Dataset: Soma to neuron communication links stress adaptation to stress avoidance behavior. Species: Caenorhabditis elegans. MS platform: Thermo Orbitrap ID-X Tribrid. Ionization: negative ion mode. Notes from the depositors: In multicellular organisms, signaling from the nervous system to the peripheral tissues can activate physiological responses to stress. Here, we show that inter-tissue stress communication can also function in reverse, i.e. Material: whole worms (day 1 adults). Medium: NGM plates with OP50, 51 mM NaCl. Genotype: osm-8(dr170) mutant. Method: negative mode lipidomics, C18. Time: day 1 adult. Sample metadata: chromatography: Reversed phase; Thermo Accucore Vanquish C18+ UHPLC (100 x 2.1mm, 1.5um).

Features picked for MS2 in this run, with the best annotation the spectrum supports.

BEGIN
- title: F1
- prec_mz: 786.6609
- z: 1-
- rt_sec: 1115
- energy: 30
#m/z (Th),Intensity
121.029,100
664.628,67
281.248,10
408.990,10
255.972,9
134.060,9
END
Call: Unknown.

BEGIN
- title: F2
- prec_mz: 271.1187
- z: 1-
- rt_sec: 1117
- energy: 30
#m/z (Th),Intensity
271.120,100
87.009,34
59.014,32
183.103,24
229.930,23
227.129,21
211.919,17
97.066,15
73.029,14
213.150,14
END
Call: Ion formula C13H19O6-; adduct and structure open. Confidence 0.98.
Annotated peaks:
- 59.014: C2H3O2-
- 73.029: C3H5O2-
- 87.009: C3H3O3-
- 97.066: C6H9O-
- 183.103: C10H15O3- loss of C3H4O3
- 227.129: C12H19O4- loss of CO2
- 271.120: C13H19O6- (precursor)

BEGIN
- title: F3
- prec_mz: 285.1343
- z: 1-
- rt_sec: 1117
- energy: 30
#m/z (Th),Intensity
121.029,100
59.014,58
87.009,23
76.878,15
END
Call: Ion formula C14H21O6-; adduct and structure open. Confidence 0.91.
Annotated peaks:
- 59.014: C2H3O2-
- 87.009: C3H3O3-
- 121.029: C7H5O2-

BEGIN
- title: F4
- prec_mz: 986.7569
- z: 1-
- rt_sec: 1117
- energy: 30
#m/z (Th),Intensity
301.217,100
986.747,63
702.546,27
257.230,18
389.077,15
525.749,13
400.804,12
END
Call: Not annotated.

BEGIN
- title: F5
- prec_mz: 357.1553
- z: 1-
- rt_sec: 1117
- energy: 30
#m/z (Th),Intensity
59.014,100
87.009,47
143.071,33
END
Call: Ion formula C17H25O8-; adduct and structure open. Confidence 0.96.
Annotated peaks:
- 59.014: C2H3O2-
- 87.009: C3H3O3-
- 143.071: C7H11O3-

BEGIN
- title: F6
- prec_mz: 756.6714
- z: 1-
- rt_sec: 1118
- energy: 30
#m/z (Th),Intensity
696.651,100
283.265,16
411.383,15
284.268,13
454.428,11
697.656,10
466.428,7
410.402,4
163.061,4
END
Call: Likely formula C43H87NO5 ([M+CH3COO]-, ion C45H90NO7-). Likely class: Sphingolipids. Confidence 0.97.
Annotated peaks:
- 696.651: C43H86NO5- loss of C2H4O2

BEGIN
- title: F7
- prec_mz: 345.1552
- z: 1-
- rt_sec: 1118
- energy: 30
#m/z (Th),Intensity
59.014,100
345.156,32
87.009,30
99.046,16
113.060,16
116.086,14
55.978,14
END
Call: Ion formula C16H25O8-; adduct and structure open. Confidence 0.97.
Annotated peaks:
- 59.014: C2H3O2-
- 87.009: C3H3O3-
- 99.046: C5H7O2-
- 113.060: C6H9O2-
- 345.156: C16H25O8- (precursor)

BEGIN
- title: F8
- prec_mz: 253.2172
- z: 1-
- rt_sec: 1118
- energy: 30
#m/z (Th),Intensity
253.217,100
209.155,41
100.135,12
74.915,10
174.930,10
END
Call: Ion formula C16H29O2-; adduct and structure open. Possibly formed in the source. Confidence 0.95.
Annotated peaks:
- 209.155: C13H21O2- loss of C3H8
- 253.217: C16H29O2- (precursor)

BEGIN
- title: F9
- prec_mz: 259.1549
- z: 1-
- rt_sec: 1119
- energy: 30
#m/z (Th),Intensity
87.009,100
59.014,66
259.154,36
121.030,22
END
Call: Ion formula C13H23O5-; adduct and structure open. Confidence 1.00.
Annotated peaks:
- 59.014: C2H3O2-
- 87.009: C3H3O3-
- 121.030: C7H5O2-
- 259.154: C13H23O5- (precursor)

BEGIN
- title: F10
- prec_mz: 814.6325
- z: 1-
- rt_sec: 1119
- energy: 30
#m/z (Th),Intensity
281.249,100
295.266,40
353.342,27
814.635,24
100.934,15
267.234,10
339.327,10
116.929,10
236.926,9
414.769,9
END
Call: Likely formula C46H90NO8P ([M-H]-, ion C46H89NO8P-). Likely class: Glycerophospholipids. Confidence 0.92.
Annotated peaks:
- 267.234: C17H31O2-
- 281.249: C18H33O2-
- 339.327: C22H43O2-
- 353.342: C23H45O2-
- 814.635: C46H89NO8P- (precursor)

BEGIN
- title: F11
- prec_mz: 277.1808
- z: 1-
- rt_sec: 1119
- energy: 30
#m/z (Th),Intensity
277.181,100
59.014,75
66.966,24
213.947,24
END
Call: Ion formula C17H25O3-; adduct and structure open. Confidence 0.95.
Annotated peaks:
- 59.014: C2H3O2-
- 277.181: C17H25O3- (precursor)

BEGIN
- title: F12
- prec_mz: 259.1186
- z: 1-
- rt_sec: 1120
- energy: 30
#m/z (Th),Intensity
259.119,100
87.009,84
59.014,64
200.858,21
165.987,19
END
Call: Ion formula C12H19O6-; adduct and structure open. Confidence 0.96.
Possible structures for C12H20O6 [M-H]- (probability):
- CC(=O)OCCCC(O)CC1CC(O)CC(=O)O1, p=18%
- 8-[(2S,4S)-2,4-dihydroxy-3-oxooxolan-2-yl]octanoic acid, O=C(O)CCCCCCCC1(O)OCC(O)C1=O, p=12%
- 2-heptyl-1,3-dioxolane-4,5-dicarboxylic acid, CCCCCCCC1OC(C(=O)O)C(C(=O)O)O1, p=5%
- other, p=65%
Annotated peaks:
- 59.014: C2H3O2-
- 87.009: C3H3O3-
- 259.119: C12H19O6- (precursor)
